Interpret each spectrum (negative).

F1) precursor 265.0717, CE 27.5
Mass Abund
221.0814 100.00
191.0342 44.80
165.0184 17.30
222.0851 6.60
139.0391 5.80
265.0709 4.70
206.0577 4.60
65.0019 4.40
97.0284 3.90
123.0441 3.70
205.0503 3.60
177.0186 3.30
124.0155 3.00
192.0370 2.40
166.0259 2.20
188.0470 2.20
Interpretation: Ion formula C13H13O6-; adduct and structure open.
Peak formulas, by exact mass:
  221.0814: C12H13O4- (CO2 lost)
  265.0709: precursor

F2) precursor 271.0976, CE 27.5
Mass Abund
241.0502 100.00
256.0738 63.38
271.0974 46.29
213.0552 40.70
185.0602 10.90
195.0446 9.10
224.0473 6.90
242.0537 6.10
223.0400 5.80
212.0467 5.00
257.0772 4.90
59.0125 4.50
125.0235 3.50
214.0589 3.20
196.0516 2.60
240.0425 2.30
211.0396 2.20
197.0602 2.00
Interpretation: Likely formula C16H16O4 ([M-H]-, ion C16H15O4-).
Peak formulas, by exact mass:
  185.0602: C12H9O2- (C4H6O2 lost)
  195.0446: C13H7O2- (C3H8O2 lost)
  213.0552: C13H9O3- (C3H6O lost)
  241.0502: C14H9O4- (C2H6 lost)
  256.0738: C15H12O4-•
  271.0974: precursor

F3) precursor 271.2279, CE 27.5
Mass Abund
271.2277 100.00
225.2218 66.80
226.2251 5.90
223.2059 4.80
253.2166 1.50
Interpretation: Ion formula C16H31O3-; adduct and structure open. Likely class: Fatty Acyls.
Peak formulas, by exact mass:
  225.2218: C15H29O- (CH2O2 lost)
  271.2277: precursor

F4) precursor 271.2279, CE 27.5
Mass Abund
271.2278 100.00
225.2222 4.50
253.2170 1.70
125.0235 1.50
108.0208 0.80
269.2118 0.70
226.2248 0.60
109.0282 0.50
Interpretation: Ion formula C16H31O3-; adduct and structure open. Likely class: Fatty Acyls.
Peak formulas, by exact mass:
  225.2222: C15H29O- (CH2O2 lost)
  253.2170: C16H29O2- (H2O lost)
  271.2278: precursor

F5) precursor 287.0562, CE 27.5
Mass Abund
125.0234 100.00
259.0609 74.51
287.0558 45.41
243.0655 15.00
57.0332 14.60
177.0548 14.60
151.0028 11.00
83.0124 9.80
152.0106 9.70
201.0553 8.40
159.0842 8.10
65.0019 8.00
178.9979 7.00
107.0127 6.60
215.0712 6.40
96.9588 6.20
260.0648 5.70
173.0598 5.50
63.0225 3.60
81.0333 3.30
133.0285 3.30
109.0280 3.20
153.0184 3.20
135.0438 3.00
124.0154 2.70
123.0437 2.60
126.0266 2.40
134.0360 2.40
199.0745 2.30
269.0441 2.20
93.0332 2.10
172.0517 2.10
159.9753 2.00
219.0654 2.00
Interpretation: Dihydrokaempferol, C15H12O6, [M-H]-, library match (level 2). SMILES O=C1c2c(O)cc(O)cc2OC(c2ccc(O)cc2)C1O The spectrum does not separate it from Maesopsin (O=C1c2c(O)cc(O)cc2OC1(O)Cc1ccc(O)cc1). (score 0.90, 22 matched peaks).
Peak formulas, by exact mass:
  201.0553: C12H9O3- (C3H2O3 lost)
  215.0712: C13H11O3- (C2O3 lost)
  259.0609: C14H11O5- (CO lost)
  287.0558: precursor

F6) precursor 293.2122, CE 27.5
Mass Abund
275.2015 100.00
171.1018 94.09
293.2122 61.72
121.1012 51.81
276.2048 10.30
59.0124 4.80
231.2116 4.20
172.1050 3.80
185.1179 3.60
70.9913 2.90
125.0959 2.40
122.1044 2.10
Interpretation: FA 18:3;O, C18H30O3, [M-H]- (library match). (fatty acid). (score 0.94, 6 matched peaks).
Peak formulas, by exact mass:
  185.1179: C10H17O3-
  231.2116: C17H27- (CH2O3 lost)
  275.2015: C18H27O2- (H2O lost)
  293.2122: precursor

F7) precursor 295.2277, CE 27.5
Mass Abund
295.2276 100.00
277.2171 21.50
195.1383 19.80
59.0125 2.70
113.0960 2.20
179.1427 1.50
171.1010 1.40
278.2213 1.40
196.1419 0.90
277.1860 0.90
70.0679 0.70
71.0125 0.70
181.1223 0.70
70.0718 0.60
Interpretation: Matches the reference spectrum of FA 18:2;O: C18H32O3, ion [M-H]-. Belongs to fatty acid. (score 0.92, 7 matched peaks).
Peak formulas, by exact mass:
  195.1383: C12H19O2-
  277.2171: C18H29O2- (H2O lost)
  295.2276: precursor

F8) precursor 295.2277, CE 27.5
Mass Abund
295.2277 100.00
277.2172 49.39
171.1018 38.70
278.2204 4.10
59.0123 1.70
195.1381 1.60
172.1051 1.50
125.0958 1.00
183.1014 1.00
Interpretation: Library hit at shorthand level: FA 18:2;O | C18H32O3 | [M-H]-. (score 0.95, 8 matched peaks).
Peak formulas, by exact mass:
  277.2172: C18H29O2- (H2O lost)
  295.2277: precursor

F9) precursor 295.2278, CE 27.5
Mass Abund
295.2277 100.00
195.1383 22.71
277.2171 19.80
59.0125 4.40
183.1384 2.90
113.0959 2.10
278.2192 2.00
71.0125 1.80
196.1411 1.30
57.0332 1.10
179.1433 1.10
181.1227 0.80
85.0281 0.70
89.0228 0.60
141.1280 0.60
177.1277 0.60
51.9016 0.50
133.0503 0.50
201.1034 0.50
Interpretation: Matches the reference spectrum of FA 18:2;O: C18H32O3, ion [M-H]-. Belongs to fatty acid. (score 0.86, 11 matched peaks).
Peak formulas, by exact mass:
  181.1227: C11H17O2-
  183.1384: C11H19O2-
  195.1383: C12H19O2-
  277.2171: C18H29O2- (H2O lost)
  295.2277: precursor

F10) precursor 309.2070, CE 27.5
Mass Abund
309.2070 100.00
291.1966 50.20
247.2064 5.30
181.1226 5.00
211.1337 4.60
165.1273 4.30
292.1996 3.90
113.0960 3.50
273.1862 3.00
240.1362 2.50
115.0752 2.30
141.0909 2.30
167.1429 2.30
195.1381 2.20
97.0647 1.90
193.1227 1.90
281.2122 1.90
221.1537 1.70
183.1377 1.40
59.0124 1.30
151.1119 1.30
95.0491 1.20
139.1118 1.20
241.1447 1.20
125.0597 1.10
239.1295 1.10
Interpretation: Ion formula C18H29O4-; adduct and structure open. Likely class: Fatty Acyls.
Peak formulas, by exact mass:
  211.1337: C12H19O3- (C6H10O lost)
  247.2064: C17H27O- (CH2O3 lost)
  273.1862: C18H25O2- (2 H2O lost)
  291.1966: C18H27O3- (H2O lost)
  309.2070: precursor

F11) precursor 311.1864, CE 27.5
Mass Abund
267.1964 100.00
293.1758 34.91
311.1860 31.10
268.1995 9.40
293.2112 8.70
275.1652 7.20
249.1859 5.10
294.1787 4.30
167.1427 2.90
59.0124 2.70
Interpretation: Likely formula C17H28O5 ([M-H]-, ion C17H27O5-).
Peak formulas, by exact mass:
  249.1859: C16H25O2- (CH2O3 lost)
  267.1964: C16H27O3- (CO2 lost)
  275.1652: C17H23O3- (2 H2O lost)
  293.1758: C17H25O4- (H2O lost)
  311.1860: precursor
Candidates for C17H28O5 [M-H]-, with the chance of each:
  11-(2-hydroxy-3,4-dimethyl-5-oxofuran-2-yl)undecanoic acid, CC1=C(C)C(O)(CCCCCCCCCCC(=O)O)OC1=O, p=0.35
  not listed, p=0.65

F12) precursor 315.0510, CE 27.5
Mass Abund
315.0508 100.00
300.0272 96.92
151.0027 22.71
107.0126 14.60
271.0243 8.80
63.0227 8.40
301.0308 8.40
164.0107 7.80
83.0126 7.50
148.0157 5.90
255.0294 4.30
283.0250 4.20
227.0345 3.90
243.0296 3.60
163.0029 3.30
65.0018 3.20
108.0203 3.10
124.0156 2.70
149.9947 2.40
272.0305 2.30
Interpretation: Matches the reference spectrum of Isorhamnetin. Formula C16H12O7, ion [M-H]-, structure c1c(-c2oc3cc(O)cc(O)c3c(=O)c2O)ccc(O)c1OC. The spectrum does not separate it from Tamarixetin (COc1ccc(-c2oc3cc(O)cc(O)c3c(=O)c2O)cc1O). (Flavonoids). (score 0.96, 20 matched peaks).
Peak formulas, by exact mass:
  227.0345: C13H7O4- (C3H4O3 lost)
  243.0296: C13H7O5- (C3H4O2 lost)
  300.0272: C15H8O7-•
  315.0508: precursor

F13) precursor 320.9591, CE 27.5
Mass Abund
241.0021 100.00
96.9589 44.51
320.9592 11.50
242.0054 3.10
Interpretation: Likely formula C6H10O11S2 ([M-H]-, ion C6H9O11S2-).
Peak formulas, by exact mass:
  241.0021: C6H9O8S- (SO3 lost)
  320.9592: precursor
Candidates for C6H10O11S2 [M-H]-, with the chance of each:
  O=S(=O)(O)OC1C2COC(O2)C(OS(=O)(=O)O)C1O, p=0.17
  O=S(=O)(O)OCC1OC2OS(=O)(=O)OC2C(O)C1O (in silico), p=0.04
  O=S(=O)(O)OC1C(O)OC2COS(=O)(=O)OC2C1O (in silico), p=0.03
  not listed, p=0.76

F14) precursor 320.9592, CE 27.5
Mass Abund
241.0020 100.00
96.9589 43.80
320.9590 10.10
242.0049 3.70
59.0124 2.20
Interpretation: Likely formula C6H10O11S2 ([M-H]-, ion C6H9O11S2-).
Peak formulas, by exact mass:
  241.0020: C6H9O8S- (SO3 lost)
  320.9590: precursor
Candidates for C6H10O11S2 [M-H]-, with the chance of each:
  O=S(=O)(O)OC1C2COC(O2)C(OS(=O)(=O)O)C1O, p=0.17
  O=S(=O)(O)OCC1OC2OS(=O)(=O)OC2C(O)C1O (in silico), p=0.04
  O=S(=O)(O)OC1C(O)OC2COS(=O)(=O)OC2C1O (in silico), p=0.03
  not listed, p=0.76

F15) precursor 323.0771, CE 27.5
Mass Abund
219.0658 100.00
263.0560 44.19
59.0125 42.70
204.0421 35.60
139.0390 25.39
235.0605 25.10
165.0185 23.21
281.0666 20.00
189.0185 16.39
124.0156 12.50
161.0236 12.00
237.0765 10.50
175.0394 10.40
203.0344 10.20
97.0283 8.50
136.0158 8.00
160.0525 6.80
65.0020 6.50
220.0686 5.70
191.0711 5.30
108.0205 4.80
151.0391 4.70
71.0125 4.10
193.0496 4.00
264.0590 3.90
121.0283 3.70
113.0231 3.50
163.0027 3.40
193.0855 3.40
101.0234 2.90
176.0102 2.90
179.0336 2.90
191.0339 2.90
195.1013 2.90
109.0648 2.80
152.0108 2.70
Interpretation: Ion formula C15H15O8-; adduct and structure open.
Peak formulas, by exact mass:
  175.0394: C10H7O3-
  191.0711: C11H11O3-
  203.0344: C11H7O4-
  204.0421: C11H8O4-•
  219.0658: C12H11O4-
  235.0605: C12H11O5- (C3H4O3 lost)
  237.0765: C12H13O5- (C3H2O3 lost)
  263.0560: C13H11O6- (C2H4O2 lost)
  281.0666: C13H13O7- (C2H2O lost)

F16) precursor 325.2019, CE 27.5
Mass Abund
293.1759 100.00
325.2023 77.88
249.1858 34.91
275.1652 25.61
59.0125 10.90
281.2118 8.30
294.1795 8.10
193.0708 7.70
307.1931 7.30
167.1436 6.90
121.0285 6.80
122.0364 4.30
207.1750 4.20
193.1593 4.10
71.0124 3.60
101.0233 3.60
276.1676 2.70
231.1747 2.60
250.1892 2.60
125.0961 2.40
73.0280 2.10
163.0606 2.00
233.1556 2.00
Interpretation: Likely formula C18H30O5 ([M-H]-, ion C18H29O5-).
Peak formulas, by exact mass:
  167.1436: C11H19O-
  193.1593: C13H21O-
  207.1750: C14H23O-
  249.1858: C16H25O2- (C2H4O3 lost)
  275.1652: C17H23O3- (CH6O2 lost)
  281.2118: C17H29O3- (CO2 lost)
  293.1759: C17H25O4- (CH4O lost)
  325.2023: precursor
Candidates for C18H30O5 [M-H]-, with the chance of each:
  11-(2-methoxy-3,4-dimethyl-5-oxofuran-2-yl)undecanoic acid, COC1(CCCCCCCCCCC(=O)O)OC(=O)C(C)=C1C, p=0.19
  COC(=O)CCCCCCCCCCC1(O)OC(=O)C(C)=C1C, p=0.05
  CCC=C(C)C=CCCCC1(OC)CC(C)C(CC(=O)O)OO1, p=0.03
  not listed, p=0.73

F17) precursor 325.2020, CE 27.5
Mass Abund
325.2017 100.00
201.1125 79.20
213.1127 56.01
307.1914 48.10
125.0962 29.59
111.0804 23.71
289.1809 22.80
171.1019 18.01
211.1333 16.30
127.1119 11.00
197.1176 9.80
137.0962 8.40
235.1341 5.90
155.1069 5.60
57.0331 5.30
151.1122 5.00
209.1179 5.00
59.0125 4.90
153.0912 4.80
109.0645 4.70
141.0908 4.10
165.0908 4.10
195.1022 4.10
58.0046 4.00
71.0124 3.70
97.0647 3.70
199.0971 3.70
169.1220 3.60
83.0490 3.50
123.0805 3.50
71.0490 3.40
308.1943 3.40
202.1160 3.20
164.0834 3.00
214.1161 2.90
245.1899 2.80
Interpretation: Likely formula C18H30O5 ([M-H]-, ion C18H29O5-).
Peak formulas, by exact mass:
  151.1122: C10H15O-
  171.1019: C9H15O3-
  195.1022: C11H15O3-
  199.0971: C10H15O4-
  201.1125: C10H17O4-
  209.1179: C12H17O3-
  211.1333: C12H19O3-
  213.1127: C11H17O4-
  235.1341: C14H19O3- (C4H10O2 lost)
  289.1809: C18H25O3- (2 H2O lost)
  307.1914: C18H27O4- (H2O lost)
  325.2017: precursor

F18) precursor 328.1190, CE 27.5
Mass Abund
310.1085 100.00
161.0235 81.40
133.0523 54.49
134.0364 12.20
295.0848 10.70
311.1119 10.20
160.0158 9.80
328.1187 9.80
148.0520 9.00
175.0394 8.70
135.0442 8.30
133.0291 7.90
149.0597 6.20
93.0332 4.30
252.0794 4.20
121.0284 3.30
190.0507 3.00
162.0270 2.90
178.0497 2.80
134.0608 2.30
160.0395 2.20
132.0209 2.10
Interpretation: [M-H]-, C18H19NO5, COc1cc(C=CC(=O)NCC(O)c2ccc(O)cc2)ccc1O, N-trans-Feruloyloctopamine [level 2]. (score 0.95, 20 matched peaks).
Peak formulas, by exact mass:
  133.0291: C8H5O2-
  134.0608: C8H8NO-
  175.0394: C10H7O3- (*C(=O)C=Cc1ccc(O)c(OC)c1)
  190.0507: C10H8NO3- (*NC(=O)C=Cc1ccc(O)c(OC)c1)
  295.0848: C17H13NO4-•
  310.1085: C18H16NO4- (H2O lost)
  328.1187: precursor

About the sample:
Organism listed for the study: Portulaca oleracea
Instrument: Q Exactive
Study: Reference metabolome of Portulaca oleracea, several tissues, redundant spectra removed
